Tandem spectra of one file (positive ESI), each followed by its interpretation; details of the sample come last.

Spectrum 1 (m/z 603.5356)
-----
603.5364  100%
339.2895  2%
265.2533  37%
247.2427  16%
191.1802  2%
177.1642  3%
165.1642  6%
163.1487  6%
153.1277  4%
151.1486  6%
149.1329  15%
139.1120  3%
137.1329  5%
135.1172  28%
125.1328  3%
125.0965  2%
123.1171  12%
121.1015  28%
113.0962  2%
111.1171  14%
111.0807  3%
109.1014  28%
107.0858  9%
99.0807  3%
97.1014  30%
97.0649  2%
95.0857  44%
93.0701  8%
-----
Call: Composition C39H71O4+; not identified further. Likely class: Glycerolipids. Confidence 1.00. tR 1411 s.
Peak assignments: m/z 93.0701 C7H9+ | m/z 95.0857 C7H11+ | m/z 97.0649 C6H9O+ | m/z 97.1014 C7H13+ | m/z 99.0807 C6H11O+ | m/z 107.0858 C8H11+ | m/z 109.1014 C8H13+ | m/z 111.0807 C7H11O+ | m/z 111.1171 C8H15+ | m/z 113.0962 C7H13O+ | m/z 121.1015 C9H13+ | m/z 123.1171 C9H15+ | m/z 125.0965 C8H13O+ | m/z 125.1328 C9H17+ | m/z 135.1172 C10H15+ | m/z 137.1329 C10H17+ | m/z 139.1120 C9H15O+ | m/z 149.1329 C11H17+ | m/z 151.1486 C11H19+ | m/z 153.1277 C10H17O+ | m/z 163.1487 C12H19+ | m/z 165.1642 C12H21+ | m/z 177.1642 C13H21+ | m/z 191.1802 C14H23+ | m/z 247.2427 C18H31+ | m/z 265.2533 C18H33O+ | m/z 339.2895 C21H39O3+ | m/z 603.5364 C39H71O4+ precursor

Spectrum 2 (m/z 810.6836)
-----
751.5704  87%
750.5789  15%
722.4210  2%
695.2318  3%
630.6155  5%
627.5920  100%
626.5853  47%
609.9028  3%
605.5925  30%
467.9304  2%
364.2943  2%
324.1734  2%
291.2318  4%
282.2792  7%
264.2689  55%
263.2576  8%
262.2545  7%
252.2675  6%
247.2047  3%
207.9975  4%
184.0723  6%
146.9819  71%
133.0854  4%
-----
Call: [M+H]+ of HexCer 18:1;O2/24:1, C48H91NO8 (rule-based lipid annotation). tR 1417 s.
Peak assignments: m/z 264.2689 C18H34N+ | m/z 282.2792 C18H36NO+ | m/z 627.5920 C39H79O5+

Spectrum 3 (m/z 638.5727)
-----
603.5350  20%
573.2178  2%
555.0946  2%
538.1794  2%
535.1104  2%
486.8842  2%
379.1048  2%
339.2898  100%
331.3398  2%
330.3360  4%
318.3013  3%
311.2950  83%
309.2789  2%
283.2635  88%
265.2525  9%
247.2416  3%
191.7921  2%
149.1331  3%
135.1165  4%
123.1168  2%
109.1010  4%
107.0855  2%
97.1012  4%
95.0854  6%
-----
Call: diacylglycerol; DG 18:1_18:1; C39H72O5; [M+NH4]+. tR 1410 s.
Peak assignments: m/z 95.0854 C7H11+ | m/z 265.2525 C18H33O+ | m/z 283.2635 C18H35O2+ | m/z 311.2950 C20H39O2+ | m/z 339.2898 C21H39O3+ | m/z 603.5350 C39H71O4+

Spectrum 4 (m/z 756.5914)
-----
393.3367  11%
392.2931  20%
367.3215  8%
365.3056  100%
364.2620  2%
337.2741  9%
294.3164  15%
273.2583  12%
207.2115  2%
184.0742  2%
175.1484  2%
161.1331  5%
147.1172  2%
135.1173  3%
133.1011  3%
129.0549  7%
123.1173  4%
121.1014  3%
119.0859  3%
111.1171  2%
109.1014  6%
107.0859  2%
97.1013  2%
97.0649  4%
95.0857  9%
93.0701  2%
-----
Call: Composition C43H83NO7P+; not identified further. Likely class: Glycerophospholipids. Confidence 1.00. tR 1415 s.
Peak assignments: m/z 95.0857 C7H11+ | m/z 97.0649 C6H9O+ | m/z 109.1014 C8H13+ | m/z 123.1173 C9H15+ | m/z 129.0549 C6H9O3+ | m/z 161.1331 C12H17+ | m/z 273.2583 C20H33+ | m/z 294.3164 C20H40N+ | m/z 337.2741 C21H37O3+ | m/z 365.3056 C23H41O3+ | m/z 367.3215 C23H43O3+ | m/z 392.2931 C20H43NO4P+ | m/z 393.3367 C25H45O3+

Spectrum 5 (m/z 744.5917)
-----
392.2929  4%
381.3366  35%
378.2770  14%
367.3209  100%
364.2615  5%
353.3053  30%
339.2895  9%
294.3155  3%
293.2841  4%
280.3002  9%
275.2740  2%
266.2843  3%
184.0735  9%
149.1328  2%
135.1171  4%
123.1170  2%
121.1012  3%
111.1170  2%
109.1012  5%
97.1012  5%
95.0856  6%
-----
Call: C42H83NO7P+; most likely C42H82NO7P as [M+H]+. No structure assigned. Likely class: Glycerophospholipids. Confidence 1.00. tR 1418 s.
Peak assignments: m/z 95.0856 C7H11+ | m/z 97.1012 C7H13+ | m/z 109.1012 C8H13+ | m/z 135.1171 C10H15+ | m/z 184.0735 C5H15NO4P+ | m/z 280.3002 C19H38N+ | m/z 339.2895 C21H39O3+ | m/z 353.3053 C22H41O3+ | m/z 364.2615 C18H39NO4P+ | m/z 367.3209 C23H43O3+ | m/z 378.2770 C19H41NO4P+ | m/z 381.3366 C24H45O3+

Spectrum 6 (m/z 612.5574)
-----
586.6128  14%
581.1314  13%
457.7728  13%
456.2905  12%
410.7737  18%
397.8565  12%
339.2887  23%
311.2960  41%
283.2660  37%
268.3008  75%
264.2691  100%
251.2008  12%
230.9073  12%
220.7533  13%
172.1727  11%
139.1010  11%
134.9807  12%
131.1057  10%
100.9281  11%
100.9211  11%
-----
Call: Composition C37H74NO5+; not identified further. Confidence 0.91. tR 1413 s.
Peak assignments: m/z 251.2008 C16H27O2+ | m/z 264.2691 C18H34N+ | m/z 268.3008 C18H38N+ | m/z 311.2960 C20H39O2+ | m/z 339.2887 C21H39O3+

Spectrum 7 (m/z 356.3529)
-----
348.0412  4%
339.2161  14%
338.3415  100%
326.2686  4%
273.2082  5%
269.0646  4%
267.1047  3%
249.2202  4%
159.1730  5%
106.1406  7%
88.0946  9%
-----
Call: Composition C22H46NO2+; not identified further. Confidence 0.99. tR 1419 s.
Peak assignments: m/z 338.3415 C22H44NO+

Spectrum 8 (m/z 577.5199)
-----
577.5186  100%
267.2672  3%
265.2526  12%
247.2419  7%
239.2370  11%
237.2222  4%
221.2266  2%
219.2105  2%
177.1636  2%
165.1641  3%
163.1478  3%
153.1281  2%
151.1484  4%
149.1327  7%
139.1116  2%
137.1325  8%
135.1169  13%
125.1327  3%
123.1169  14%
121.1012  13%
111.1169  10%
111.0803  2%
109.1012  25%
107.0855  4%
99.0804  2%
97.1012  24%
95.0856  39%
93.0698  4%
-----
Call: Composition C37H69O4+; not identified further. Likely class: Glycerolipids. Confidence 1.00. tR 1414 s.
Peak assignments: m/z 93.0698 C7H9+ | m/z 95.0856 C7H11+ | m/z 97.1012 C7H13+ | m/z 99.0804 C6H11O+ | m/z 107.0855 C8H11+ | m/z 109.1012 C8H13+ | m/z 111.0803 C7H11O+ | m/z 111.1169 C8H15+ | m/z 121.1012 C9H13+ | m/z 123.1169 C9H15+ | m/z 125.1327 C9H17+ | m/z 135.1169 C10H15+ | m/z 137.1325 C10H17+ | m/z 139.1116 C9H15O+ | m/z 149.1327 C11H17+ | m/z 151.1484 C11H19+ | m/z 153.1281 C10H17O+ | m/z 163.1478 C12H19+ | m/z 165.1641 C12H21+ | m/z 177.1636 C13H21+ | m/z 219.2105 C16H27+ | m/z 221.2266 C16H29+ | m/z 237.2222 C16H29O+ | m/z 239.2370 C16H31O+ | m/z 247.2419 C18H31+ | m/z 265.2526 C18H33O+ | m/z 577.5186 C37H69O4+ precursor

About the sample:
Source: Homo sapiens
Instrument: LTQ Orbitrap Velos
Material: cells
Time: 48 h
Treatment: empty vector control (PLVX)
Strain: HEK293T
Data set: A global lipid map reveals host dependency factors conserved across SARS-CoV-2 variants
